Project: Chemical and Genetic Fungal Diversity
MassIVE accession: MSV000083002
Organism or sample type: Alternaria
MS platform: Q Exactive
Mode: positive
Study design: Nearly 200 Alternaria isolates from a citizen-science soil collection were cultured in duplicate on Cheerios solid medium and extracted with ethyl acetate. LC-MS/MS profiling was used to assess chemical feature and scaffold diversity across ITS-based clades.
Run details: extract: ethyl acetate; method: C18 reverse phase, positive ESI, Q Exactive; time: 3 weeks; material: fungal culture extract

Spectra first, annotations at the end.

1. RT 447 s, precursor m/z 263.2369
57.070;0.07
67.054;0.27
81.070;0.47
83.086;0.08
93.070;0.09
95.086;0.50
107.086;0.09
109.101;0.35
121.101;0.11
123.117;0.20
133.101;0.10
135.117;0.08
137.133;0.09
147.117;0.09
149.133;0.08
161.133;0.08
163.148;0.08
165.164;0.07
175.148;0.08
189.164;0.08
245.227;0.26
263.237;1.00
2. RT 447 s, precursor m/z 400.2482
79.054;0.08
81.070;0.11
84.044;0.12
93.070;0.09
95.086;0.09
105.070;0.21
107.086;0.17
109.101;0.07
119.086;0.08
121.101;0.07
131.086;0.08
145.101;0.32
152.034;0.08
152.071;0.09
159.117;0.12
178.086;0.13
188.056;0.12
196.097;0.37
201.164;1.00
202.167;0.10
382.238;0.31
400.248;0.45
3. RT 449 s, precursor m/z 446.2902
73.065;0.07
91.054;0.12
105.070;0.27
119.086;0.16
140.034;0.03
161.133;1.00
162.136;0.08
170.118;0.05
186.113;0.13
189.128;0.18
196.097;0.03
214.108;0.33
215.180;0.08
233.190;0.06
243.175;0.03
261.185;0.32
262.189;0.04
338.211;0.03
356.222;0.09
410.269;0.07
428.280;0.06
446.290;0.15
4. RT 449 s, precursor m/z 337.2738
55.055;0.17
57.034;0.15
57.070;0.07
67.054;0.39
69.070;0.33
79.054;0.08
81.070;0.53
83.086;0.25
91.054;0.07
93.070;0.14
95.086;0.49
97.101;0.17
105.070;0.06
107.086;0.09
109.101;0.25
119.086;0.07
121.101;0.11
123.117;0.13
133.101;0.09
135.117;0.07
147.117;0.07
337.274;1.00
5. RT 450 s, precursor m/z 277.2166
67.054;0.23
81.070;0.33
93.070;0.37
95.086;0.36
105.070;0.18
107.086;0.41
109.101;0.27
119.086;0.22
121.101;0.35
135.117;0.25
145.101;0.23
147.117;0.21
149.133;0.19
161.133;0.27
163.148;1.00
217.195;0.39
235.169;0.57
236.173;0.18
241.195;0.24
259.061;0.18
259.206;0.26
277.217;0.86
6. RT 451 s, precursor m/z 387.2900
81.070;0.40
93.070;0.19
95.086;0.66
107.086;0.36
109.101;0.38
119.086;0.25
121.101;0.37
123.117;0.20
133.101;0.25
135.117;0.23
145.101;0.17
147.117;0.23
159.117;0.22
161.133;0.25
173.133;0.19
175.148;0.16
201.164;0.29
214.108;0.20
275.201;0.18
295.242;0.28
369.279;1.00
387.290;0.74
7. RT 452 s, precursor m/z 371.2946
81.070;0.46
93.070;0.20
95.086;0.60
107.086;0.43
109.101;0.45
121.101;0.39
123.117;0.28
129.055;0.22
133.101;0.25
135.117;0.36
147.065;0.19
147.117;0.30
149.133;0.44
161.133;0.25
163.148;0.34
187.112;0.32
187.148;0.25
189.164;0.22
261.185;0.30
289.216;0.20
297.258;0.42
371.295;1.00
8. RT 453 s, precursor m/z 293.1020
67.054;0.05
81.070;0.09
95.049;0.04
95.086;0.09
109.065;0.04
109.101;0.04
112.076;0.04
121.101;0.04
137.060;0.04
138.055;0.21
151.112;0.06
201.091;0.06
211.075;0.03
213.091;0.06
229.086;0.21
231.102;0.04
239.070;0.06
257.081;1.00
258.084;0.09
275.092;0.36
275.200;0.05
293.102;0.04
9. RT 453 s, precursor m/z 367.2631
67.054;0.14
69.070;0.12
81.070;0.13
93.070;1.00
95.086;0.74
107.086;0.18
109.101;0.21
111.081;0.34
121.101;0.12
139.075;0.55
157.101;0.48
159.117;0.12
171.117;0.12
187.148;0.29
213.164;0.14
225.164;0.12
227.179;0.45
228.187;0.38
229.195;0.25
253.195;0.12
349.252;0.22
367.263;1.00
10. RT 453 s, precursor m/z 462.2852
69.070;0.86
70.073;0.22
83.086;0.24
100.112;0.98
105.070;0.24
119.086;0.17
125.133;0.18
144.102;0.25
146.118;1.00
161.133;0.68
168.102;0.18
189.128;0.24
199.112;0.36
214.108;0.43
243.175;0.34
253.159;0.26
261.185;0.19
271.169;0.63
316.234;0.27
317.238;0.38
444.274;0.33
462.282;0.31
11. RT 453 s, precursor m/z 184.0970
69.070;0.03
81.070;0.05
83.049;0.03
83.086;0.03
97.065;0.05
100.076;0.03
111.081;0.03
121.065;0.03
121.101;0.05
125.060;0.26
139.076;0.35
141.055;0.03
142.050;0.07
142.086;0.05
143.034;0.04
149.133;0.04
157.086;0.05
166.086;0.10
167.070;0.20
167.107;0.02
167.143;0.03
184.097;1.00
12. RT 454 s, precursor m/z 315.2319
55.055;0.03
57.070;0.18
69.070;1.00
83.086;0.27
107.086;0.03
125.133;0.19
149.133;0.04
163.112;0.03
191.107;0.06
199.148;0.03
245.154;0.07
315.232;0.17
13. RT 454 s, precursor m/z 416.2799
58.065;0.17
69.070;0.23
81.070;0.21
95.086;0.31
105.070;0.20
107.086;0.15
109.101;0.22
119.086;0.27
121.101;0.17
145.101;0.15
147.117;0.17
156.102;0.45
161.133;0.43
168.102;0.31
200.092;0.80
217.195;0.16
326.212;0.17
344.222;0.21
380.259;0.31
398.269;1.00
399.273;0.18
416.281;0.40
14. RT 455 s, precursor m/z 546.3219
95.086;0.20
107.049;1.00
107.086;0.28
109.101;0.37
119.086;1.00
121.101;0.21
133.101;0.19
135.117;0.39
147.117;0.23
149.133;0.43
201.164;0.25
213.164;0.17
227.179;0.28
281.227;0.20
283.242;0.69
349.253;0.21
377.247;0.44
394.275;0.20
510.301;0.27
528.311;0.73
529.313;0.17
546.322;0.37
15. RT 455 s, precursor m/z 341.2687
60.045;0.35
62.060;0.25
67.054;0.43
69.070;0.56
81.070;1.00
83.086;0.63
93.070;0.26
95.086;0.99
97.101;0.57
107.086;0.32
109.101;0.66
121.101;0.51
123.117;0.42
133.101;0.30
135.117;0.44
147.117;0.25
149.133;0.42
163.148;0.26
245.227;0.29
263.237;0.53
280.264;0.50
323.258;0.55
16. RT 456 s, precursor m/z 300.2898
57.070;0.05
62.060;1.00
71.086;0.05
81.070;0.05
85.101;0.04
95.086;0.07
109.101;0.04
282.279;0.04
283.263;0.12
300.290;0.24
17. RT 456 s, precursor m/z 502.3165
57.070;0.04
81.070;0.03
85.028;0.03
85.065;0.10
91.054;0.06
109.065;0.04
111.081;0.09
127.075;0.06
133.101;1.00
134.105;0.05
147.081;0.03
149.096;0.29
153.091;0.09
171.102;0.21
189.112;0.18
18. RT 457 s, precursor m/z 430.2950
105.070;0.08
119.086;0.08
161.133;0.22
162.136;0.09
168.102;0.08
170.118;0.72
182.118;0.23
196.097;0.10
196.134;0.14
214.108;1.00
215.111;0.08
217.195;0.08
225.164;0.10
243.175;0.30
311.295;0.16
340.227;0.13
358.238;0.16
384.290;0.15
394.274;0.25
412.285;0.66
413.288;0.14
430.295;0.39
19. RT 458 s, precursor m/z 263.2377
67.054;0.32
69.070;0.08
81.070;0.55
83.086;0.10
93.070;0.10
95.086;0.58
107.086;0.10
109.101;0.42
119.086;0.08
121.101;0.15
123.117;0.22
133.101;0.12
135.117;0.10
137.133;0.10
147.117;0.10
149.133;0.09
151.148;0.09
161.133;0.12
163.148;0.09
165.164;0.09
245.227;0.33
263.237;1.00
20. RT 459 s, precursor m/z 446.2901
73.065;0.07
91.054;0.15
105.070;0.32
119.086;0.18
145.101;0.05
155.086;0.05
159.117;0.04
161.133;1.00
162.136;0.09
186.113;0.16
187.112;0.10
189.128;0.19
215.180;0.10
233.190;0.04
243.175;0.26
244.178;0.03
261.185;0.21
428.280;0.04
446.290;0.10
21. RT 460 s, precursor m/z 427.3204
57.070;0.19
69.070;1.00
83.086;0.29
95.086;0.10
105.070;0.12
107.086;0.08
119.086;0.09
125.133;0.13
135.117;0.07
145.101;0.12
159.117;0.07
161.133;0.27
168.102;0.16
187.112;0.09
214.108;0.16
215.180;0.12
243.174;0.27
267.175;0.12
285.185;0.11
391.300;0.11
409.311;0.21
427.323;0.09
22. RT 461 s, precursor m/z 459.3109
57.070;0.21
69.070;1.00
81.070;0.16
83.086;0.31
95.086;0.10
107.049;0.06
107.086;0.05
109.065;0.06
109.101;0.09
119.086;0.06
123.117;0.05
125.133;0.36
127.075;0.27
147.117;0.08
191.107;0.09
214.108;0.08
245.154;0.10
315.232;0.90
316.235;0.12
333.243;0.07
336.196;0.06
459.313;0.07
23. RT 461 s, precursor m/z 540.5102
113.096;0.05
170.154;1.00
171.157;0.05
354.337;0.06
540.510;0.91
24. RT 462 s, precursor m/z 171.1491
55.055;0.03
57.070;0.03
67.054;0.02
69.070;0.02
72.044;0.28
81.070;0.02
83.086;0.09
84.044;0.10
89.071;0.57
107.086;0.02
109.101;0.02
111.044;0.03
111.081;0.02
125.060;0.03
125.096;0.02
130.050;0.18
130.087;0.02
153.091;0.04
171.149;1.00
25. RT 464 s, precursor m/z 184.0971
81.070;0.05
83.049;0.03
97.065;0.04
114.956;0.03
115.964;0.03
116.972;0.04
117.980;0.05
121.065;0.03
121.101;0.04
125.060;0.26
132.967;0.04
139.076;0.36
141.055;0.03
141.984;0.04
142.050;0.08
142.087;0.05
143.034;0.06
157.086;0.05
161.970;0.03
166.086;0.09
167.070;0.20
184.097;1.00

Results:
1 (263.2369): Ion formula C18H31O+; adduct and structure open.
2 (400.2482): Tentative: Altersetin (C24H33NO4, [M+H]+), CC=CC=CC1C=CC2CC(C)CCC2C1(C)C(O)=C1C(=O)C(C(C)O)N=C1O, or a close isomer. The spectrum does not separate it from CC=CC=CC1C=CC2CC(C)CCC2C1(C)C(=O)c1c(O)[nH]c(C(C)O)c1O.
3 (446.2902): Ion formula C26H40NO5+; adduct and structure open.
4 (337.2738): Assigned ions: 109.101 C8H13+, 95.086 C7H11+, 83.086 C6H11+, 81.070 C6H9+, 69.070 C5H9+, 67.054 C5H7+. Ion formula C21H37O3+; adduct and structure open. Estimated probability 1.00.
5 (277.2166): Ion formula C18H29O2+; adduct and structure open. Estimated probability 1.00.
6 (387.2900): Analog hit: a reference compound | CC(=CCCC(C)C1CCC2(C)C3=CCC4C(C)(C)C(=O)CCC4(C)C3CCC12C)C(=O)O | [M+H]+ | delta -68.0626 | -C5H8. Ion C25H39O3+, neutral C25H38O3. Most simply a prenyl unit removed, position undetermined. Treat the relationship as a lead only.
7 (371.2946): Ion formula C25H39O2+; adduct and structure open. Estimated probability 1.00.
8 (293.1020): Formula C15H16O6, ion [M+H]+. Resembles Altenuene (COc1cc(O)c2c(c1)C1=CC(O)C(O)CC1(C)OC2=O) but not peak for peak; possibly an isomer.
9 (367.2631): Ion formula C25H35O2+; adduct and structure open.
10 (462.2852): Ion formula C26H40NO6+; adduct and structure open.
11 (184.0970): Likely formula C9H13NO3 ([M+H]+, ion C9H14NO3+).
Candidates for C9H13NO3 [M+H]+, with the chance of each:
- 3-Aipta, CC(=O)C1=C(O)C(C(C)C)NC1=O 0.15
- not listed 0.85
12 (315.2319): Ion formula C21H31O2+; adduct and structure open.
13 (416.2799): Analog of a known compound (CCC(C)c1c(O)c(C(=O)C2C3C(C)CC(C)CC3C=CC2C2(C)OC2C)c(O)n1C); mass difference -14.0157, -CH2. So [M+H]+ of C25H37NO4. Treat the relationship as a lead only.
14 (546.3219): Ion formula C34H44NO5+; adduct and structure open.
15 (341.2687): Ion formula C20H37O4+; adduct and structure open.
16 (300.2898): [M+H]+ of Palmitoylethanolamide (C18H37NO2); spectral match. CCCCCCCCCCCCCCCC(=O)NCCO Branching and double-bond position are not determined by this spectrum.
17 (502.3165): C29H40O6, [M+NH4]+: CCCc1ccc(C2OC(C(O)CO)C3OC(c4ccc(CCC)cc4)OC(CCC)C3O2)cc1 or an isomer (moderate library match).
18 (430.2950): Peaks explained: 214.108 C10H16NO4+, 170.118 C9H16NO2+. Level 2: C26H39NO4 | [M+H]+ | CCC(C)c1c(O)c(C(=O)C2C3C(C)CC(C)CC3C=CC2C2(C)OC2C)c(O)n1C
19 (263.2377): Ion formula C18H31O+; adduct and structure open. Estimated probability 1.00.
20 (446.2901): Ion formula C26H40NO5+; adduct and structure open.
21 (427.3204): Ion formula C28H43O3+; adduct and structure open.
22 (459.3109): Ion formula C28H43O5+; adduct and structure open. Estimated probability 0.98.
23 (540.5102): Tentative composition C32H66N3O3+. Estimated probability 0.61.
24 (171.1491): Likely formula C9H18N2O ([M+H]+, ion C9H19N2O+).
Candidates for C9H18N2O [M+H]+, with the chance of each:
- 3-Cyclohexyl-1,1-dimethylurea, CN(C)C(=O)NC1CCCCC1 0.14
- not listed 0.86
25 (184.0971): Fragments: 167.070 C9H11O3+, 166.086 C9H12NO2+, 142.050 C6H8NO3+, 139.076 C8H11O2+, 125.060 C7H9O2+, 81.070 C6H9+. Ion formula C9H14NO3+; adduct and structure open. Estimated probability 0.99.
